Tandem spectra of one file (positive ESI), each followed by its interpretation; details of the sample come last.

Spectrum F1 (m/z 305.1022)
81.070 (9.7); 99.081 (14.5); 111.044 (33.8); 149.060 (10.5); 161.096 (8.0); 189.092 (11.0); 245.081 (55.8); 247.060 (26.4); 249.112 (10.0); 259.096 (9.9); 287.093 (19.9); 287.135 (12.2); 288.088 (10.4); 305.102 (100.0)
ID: Ion formula C16H17O6+; adduct and structure open. Observed at 4.8 min.

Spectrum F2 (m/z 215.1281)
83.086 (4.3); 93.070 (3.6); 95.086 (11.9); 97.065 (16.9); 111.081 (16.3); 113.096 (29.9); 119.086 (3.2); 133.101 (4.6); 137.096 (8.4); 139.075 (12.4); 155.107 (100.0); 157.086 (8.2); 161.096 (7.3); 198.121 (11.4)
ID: Ion formula C11H19O4+; adduct and structure open. Class: Keto acids and derivatives. Observed at 4.8 min.

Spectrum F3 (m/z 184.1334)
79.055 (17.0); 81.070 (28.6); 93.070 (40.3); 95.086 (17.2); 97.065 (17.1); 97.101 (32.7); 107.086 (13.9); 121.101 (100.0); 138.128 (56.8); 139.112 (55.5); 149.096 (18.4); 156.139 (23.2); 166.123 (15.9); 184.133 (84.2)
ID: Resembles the [M+H-H2O]+ spectrum of Sebacic acid (O=C(O)CCCCCCCCC(=O)O, m/z 185.1172); the precursor differs by +HN -O. Ion formula C10H18NO2+. The formula is firmer than the structure. Observed at 4.9 min.

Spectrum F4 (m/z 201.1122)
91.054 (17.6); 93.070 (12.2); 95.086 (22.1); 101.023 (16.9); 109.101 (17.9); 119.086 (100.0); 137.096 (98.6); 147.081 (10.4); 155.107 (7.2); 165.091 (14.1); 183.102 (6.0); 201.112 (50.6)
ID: Ion formula C10H17O4+; adduct and structure open. Observed at 4.9 min.

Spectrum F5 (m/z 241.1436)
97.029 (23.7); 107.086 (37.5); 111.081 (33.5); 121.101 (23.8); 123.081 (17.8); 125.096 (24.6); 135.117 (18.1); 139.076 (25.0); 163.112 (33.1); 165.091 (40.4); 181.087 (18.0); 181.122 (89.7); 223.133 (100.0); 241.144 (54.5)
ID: Ion formula C13H21O4+; adduct and structure open. Observed at 4.9 min.

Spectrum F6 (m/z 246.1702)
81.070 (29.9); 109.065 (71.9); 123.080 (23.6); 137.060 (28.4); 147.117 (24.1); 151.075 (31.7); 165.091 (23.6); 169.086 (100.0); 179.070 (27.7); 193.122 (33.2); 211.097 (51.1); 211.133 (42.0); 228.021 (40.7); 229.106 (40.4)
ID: Ion formula C12H24NO4+; adduct and structure open. Observed at 4.9 min.

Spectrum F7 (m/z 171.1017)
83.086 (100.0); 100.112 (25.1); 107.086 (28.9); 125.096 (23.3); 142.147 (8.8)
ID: Ion formula C9H15O3+; adduct and structure open. Class: Lactones. Observed at 5.0 min.

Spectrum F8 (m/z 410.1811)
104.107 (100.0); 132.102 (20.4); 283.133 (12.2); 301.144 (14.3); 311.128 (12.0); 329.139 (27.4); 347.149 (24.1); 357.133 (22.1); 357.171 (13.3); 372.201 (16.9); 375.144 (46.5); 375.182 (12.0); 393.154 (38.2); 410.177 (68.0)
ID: Unknown. Observed at 5.0 min.

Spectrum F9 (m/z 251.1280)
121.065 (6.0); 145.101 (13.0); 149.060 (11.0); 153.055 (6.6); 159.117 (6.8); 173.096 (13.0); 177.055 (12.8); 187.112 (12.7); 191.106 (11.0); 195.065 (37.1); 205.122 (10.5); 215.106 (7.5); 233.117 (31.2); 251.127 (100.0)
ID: Ion formula C14H19O4+; adduct and structure open. Observed at 5.1 min.

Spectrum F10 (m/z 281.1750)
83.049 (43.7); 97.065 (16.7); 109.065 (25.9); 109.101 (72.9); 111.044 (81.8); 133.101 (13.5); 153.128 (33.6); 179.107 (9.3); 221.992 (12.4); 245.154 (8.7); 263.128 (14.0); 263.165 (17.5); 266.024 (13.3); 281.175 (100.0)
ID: Ion formula C16H25O4+; adduct and structure open. Observed at 5.1 min.

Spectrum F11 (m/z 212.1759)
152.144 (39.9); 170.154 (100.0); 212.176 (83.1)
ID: Ion C11H22N3O+, likely [M+H]+ of C11H21N3O; structure open. Observed at 5.1 min.

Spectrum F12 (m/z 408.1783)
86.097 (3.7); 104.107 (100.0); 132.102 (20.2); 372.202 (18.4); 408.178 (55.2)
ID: Ion formula C22H27NNaO5+; adduct and structure open. This ion alone may not settle the call. Observed at 5.1 min.

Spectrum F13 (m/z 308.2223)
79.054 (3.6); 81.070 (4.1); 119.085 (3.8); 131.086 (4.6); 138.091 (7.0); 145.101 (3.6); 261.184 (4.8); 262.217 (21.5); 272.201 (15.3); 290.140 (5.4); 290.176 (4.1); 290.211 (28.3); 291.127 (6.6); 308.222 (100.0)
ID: Ion formula C18H30NO3+; adduct and structure open. Observed at 5.1 min.

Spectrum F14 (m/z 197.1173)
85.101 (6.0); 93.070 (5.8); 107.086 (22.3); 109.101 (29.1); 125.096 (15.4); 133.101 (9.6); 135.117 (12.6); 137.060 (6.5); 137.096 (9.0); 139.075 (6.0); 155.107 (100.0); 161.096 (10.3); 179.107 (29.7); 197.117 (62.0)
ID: Ion formula C11H17O3+; adduct and structure open. Observed at 5.2 min.

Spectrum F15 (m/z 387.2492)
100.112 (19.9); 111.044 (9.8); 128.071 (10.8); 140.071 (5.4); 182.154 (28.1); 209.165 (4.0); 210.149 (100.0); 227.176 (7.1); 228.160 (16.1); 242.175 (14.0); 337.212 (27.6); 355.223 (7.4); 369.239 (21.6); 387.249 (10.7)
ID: Ion C19H35N2O6+, likely [M+H]+ of C19H34N2O6; structure open. Observed at 5.2 min.

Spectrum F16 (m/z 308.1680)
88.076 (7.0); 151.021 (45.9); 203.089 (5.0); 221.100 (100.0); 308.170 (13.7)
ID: Ion formula C17H26NO2S+; adduct and structure open. Observed at 5.2 min.

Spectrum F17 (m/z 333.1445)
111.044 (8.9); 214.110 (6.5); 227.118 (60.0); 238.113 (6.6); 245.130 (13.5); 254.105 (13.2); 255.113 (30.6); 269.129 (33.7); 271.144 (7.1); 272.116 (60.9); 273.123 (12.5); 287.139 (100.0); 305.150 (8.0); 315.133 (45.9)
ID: Ion C17H21N2O5+, likely [M+H]+ of C17H20N2O5; structure open. Observed at 5.2 min.

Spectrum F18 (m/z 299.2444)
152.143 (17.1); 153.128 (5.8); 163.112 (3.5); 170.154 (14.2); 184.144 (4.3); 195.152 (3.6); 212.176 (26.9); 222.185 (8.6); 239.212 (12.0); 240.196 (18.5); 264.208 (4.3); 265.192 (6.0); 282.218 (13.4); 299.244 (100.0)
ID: Ion C15H31N4O2+, likely [M+H]+ of C15H30N4O2; structure open. Observed at 5.3 min.

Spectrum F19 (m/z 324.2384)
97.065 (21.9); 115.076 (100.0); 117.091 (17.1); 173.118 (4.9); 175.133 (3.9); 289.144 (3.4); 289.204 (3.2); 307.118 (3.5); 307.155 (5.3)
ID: Ion C15H34NO6+, likely [M+NH4]+ of C15H30O6; structure open. Observed at 5.4 min.

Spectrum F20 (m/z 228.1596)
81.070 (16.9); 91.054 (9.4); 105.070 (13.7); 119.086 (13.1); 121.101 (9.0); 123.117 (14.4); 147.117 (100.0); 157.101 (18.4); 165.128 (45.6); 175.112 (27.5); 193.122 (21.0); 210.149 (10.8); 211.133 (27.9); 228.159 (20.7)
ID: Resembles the [M+H]+ spectrum of a known compound (NC(CCCCCC(=O)O)CCCCC(=O)O, m/z 246.1700); the precursor differs by -H2O. Ion formula C12H22NO3+. Likely change: water lost: an anhydro form, or an in-source dehydration ion of the same compound. The scaffold is a hypothesis. Observed at 5.4 min.

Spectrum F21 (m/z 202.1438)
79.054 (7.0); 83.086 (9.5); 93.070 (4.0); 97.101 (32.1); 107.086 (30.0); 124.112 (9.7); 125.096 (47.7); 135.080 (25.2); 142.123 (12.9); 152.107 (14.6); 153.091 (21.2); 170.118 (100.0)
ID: Ion C10H20NO3+, likely [M+H]+ of C10H19NO3; structure open. Class: Fatty Acyls. Observed at 5.4 min.
Possible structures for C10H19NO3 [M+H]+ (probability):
- methyl 9-amino-9-oxononanoate, COC(=O)CCCCCCCC(N)=O 0.42
- 10-amino-10-oxodecanoic acid, NC(=O)CCCCCCCCC(=O)O 0.03
- 8-amino-3,6-dimethyl-8-oxooctanoic acid, CC(CCC(C)CC(=O)O)CC(N)=O 0.03
- something else 0.52

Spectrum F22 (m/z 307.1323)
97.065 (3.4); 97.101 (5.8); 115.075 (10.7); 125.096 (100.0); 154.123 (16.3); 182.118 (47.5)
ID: Ion C12H23N2O5S+, likely [M+H]+ of C12H22N2O5S; structure open. Class: Carboxylic acids and derivatives. Observed at 5.5 min.
Possible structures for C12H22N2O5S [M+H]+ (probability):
- CCCCCC=CC(=O)NCC(=O)NCCS(=O)(=O)O (in silico) 0.18
- something else 0.82

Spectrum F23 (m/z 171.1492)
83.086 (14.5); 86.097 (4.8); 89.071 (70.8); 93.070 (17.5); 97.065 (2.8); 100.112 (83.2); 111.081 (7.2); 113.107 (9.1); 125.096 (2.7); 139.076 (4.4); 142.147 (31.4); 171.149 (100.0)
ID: Ion C9H19N2O+, likely [M+H]+ of C9H18N2O; structure open. Observed at 5.5 min.

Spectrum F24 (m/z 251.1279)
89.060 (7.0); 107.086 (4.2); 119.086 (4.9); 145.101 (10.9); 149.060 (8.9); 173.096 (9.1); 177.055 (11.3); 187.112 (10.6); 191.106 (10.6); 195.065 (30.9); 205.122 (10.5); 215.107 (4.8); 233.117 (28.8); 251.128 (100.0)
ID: Ion C14H19O4+, likely [M+H]+ of C14H18O4; structure open. Observed at 5.5 min.

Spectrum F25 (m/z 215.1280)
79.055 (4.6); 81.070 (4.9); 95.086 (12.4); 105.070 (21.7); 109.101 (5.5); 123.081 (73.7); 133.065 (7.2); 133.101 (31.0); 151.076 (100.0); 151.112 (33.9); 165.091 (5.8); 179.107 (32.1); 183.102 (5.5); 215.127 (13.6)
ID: Ion formula C11H19O4+; adduct and structure open. Observed at 5.5 min.

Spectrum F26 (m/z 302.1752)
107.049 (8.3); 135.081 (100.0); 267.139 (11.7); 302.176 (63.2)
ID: Ion formula C18H24NO3+; adduct and structure open. Class: Benzene and substituted derivatives. Observed at 5.6 min.

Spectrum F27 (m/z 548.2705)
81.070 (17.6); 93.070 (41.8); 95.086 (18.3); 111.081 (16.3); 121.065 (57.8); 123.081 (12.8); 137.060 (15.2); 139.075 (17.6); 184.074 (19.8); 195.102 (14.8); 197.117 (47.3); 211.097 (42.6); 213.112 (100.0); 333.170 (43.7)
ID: Ion C25H42NO12+, likely [M+NH4]+ of C25H38O12; structure open. Observed at 5.6 min.

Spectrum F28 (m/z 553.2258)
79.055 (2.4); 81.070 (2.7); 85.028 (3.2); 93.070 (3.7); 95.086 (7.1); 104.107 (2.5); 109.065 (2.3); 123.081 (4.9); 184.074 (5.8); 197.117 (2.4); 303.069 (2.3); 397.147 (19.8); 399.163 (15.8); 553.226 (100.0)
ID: Ion C25H38NaO12+, likely [M+Na]+ of C25H38O12; structure open. Observed at 5.6 min.

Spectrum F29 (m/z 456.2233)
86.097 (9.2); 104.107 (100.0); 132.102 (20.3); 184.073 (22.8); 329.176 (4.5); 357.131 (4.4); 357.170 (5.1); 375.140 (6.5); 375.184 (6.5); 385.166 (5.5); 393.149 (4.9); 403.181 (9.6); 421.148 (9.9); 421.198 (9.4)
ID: Ion formula C22H34NO9+; adduct and structure open. Observed at 5.6 min.

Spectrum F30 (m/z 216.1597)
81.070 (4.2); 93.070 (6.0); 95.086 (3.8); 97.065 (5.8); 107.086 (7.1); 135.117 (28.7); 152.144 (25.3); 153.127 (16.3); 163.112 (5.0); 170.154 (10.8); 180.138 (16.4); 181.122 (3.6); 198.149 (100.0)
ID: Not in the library, but it fragments like a known compound (CCCC(C)CC(CN)CC(=O)O) offset by +27.9949 = +CO. That gives C11H21NO3 ([M+H]+). The scaffold is a hypothesis. Observed at 5.7 min.

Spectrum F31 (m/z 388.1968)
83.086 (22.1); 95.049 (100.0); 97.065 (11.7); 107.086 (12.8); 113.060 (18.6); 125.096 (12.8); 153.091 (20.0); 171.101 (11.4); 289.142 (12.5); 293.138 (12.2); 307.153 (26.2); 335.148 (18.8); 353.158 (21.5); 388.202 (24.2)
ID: Ion C18H30NO8+, likely [M+NH4]+ of C18H26O8; structure open. Observed at 5.7 min.

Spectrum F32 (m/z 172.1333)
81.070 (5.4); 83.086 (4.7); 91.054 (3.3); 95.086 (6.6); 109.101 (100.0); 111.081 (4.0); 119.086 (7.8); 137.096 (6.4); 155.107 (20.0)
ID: Ion C9H18NO2+, likely [M+NH4]+ of C9H14O2; structure open. Observed at 5.7 min.

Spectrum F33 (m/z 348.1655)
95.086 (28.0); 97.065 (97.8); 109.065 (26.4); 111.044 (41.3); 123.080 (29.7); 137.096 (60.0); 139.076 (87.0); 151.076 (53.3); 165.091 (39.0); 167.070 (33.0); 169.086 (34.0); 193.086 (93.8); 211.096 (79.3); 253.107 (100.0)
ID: Ion C15H26NO8+, likely [M+NH4]+ of C15H22O8; structure open. Observed at 5.7 min.

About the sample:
Source given for the study: Ocean Environmental Samples
Acquired on: Q Exactive
Method: Q Exactive
Study: 220420 EcoHABMBARI0421 EnvMetabOrbi
Accession: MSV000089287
